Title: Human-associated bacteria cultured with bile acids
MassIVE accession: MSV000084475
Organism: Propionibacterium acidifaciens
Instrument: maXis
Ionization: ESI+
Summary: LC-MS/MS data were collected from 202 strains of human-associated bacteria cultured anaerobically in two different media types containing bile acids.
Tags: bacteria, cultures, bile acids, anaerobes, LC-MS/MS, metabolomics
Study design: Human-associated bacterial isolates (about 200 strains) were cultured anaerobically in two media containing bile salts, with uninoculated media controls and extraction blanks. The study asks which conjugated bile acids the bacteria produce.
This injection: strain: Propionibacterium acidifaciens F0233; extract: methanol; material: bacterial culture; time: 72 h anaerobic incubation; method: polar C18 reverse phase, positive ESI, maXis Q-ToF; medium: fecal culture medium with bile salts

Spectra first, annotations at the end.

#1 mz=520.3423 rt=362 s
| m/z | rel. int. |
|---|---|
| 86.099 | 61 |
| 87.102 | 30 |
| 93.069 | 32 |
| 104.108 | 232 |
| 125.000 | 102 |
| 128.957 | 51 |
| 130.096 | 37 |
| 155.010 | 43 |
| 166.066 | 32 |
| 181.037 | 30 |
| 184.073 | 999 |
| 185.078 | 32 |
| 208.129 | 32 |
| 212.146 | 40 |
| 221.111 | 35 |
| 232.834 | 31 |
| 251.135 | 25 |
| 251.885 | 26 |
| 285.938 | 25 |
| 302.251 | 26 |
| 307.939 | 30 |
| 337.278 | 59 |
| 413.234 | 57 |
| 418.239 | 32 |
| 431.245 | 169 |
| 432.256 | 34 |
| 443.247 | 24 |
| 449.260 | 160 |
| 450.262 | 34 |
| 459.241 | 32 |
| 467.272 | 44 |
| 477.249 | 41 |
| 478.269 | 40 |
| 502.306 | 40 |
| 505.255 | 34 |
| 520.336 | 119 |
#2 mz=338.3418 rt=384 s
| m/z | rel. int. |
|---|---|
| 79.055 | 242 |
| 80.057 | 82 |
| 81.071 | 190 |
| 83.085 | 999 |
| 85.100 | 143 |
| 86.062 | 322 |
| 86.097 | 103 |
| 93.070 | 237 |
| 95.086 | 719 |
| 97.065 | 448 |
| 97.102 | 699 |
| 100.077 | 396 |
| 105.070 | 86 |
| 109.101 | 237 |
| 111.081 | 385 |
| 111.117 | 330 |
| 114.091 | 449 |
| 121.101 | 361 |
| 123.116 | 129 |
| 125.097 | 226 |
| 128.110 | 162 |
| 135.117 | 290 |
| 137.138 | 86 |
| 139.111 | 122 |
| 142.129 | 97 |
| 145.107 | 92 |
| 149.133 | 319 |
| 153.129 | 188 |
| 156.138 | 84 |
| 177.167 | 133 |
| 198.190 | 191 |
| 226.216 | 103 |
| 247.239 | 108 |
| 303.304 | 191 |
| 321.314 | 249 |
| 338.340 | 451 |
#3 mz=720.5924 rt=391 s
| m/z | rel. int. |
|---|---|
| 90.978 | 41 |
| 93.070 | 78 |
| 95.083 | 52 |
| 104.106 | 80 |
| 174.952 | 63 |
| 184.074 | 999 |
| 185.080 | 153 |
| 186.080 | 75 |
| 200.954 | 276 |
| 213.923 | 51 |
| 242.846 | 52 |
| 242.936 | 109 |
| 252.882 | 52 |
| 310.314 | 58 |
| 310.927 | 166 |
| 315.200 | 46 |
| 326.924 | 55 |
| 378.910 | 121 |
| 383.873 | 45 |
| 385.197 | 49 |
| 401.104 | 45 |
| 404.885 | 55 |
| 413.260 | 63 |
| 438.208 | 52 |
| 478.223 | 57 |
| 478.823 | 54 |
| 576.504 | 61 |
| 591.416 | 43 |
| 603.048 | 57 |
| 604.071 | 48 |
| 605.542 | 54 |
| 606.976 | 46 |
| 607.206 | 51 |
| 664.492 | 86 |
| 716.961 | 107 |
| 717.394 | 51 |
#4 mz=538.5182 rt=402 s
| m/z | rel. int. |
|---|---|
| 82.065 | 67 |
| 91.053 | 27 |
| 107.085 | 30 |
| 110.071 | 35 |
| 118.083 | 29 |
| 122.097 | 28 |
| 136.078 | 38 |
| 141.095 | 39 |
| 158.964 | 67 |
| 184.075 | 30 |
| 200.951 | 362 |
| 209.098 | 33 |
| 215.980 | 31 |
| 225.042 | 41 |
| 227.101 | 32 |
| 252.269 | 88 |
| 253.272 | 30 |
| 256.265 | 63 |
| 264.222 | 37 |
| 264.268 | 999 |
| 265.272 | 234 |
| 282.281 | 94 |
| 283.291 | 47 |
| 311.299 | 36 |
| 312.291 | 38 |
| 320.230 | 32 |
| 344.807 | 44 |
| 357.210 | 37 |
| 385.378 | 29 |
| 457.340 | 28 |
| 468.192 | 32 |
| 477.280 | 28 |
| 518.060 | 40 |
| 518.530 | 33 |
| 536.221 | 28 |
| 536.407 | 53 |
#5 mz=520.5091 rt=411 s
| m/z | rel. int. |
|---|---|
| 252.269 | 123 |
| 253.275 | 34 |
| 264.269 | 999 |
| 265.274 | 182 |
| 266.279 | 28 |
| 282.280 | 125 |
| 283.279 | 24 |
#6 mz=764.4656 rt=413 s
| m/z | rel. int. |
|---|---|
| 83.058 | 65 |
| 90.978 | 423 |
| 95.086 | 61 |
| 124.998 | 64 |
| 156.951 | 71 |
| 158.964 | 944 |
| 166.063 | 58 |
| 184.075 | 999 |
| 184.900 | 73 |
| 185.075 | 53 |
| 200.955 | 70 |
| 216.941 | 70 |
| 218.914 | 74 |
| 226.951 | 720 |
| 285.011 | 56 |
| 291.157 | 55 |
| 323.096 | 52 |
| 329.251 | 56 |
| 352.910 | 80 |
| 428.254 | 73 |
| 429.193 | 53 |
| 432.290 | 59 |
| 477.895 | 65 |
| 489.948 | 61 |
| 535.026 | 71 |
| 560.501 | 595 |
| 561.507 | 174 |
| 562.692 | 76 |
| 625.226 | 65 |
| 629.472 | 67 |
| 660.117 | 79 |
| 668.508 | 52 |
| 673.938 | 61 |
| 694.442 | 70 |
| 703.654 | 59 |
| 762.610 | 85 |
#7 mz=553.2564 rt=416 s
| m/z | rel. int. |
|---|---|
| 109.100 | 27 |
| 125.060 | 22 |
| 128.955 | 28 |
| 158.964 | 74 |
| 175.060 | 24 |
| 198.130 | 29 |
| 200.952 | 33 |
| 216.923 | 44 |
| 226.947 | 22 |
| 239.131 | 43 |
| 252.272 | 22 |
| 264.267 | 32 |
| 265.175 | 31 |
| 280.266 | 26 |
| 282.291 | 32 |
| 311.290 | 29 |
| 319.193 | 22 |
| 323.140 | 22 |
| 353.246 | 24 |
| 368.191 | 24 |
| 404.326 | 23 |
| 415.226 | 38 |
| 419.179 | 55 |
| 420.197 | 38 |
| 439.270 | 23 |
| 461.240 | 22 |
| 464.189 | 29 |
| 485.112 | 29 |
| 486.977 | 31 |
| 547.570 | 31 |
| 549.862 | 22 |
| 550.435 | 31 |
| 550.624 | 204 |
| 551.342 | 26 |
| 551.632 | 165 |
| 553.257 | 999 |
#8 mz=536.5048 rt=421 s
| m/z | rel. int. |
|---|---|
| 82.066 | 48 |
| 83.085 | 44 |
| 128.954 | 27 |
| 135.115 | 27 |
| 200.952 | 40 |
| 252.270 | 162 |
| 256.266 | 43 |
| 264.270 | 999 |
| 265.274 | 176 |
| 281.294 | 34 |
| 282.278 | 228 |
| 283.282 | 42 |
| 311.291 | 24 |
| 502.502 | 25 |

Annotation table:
1 (520.3423): Lipid: LPC 18:2 (C26H50NO7P, [M+H]+).
Peak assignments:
520.336 = C26H51NO7P+ (precursor)
431.245 = C21H38NO6P+•
184.073 = C5H15NO4P+
155.010 = C3H8O5P+
125.000 = C2H6O4P+
2 (338.3418): Level 3: C22H43NO | [M+H]+ | FA 22:1 amide or isomer. Double-bond position and branching are not determined. Compound class: fatty acid amide.
Peak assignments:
338.340 = C22H44NO+ (precursor)
321.314 = C22H41O+ (NH3 lost)
303.304 = C22H39+ (H2O + NH3 lost)
226.216 = C14H28NO+ (C8H16 lost)
156.138 = C9H18NO+ (C13H26 lost)
149.133 = C11H17+ (C11H27NO lost)
139.111 = C9H15O+ (C13H29N lost)
135.117 = C10H15+
125.097 = C8H13O+
123.116 = C9H15+
121.101 = C9H13+
114.091 = C6H12NO+
111.117 = C8H15+
111.081 = C7H11O+
109.101 = C8H13+
97.102 = C7H13+
97.065 = C6H9O+
95.086 = C7H11+
93.070 = C7H9+
85.100 = C6H13+
83.085 = C6H11+
3 (720.5924): Lipid: PC O-32:0 (C40H82NO7P, [M+H]+).
Peak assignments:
184.074 = C5H15NO4P+
104.106 = C5H14NO+
93.070 = C7H9+
4 (538.5182): Head-group and chain ions give ceramide: Cer 18:1;O2/16:0, C34H67NO3, [M+H]+. Double-bond positions are not determined.
Peak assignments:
282.281 = C18H36NO+
264.268 = C18H34N+
256.265 = C16H34NO+
252.269 = C17H34N+
82.065 = C5H8N+
5 (520.5091): ceramide; Cer 18:1;O2/16:0; C34H67NO3; [M+H-H2O]+. Double-bond positions are not determined.
Peak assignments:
282.280 = C18H36NO+
264.269 = C18H34N+
252.269 = C17H34N+
6 (764.4656): Unassigned.
7 (553.2564): Unknown.
8 (536.5048): ceramide; Cer 18:1;O2/16:1; C34H65NO3; [M+H]+.
Peak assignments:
282.278 = C18H36NO+
252.270 = C17H34N+
83.085 = C6H11+
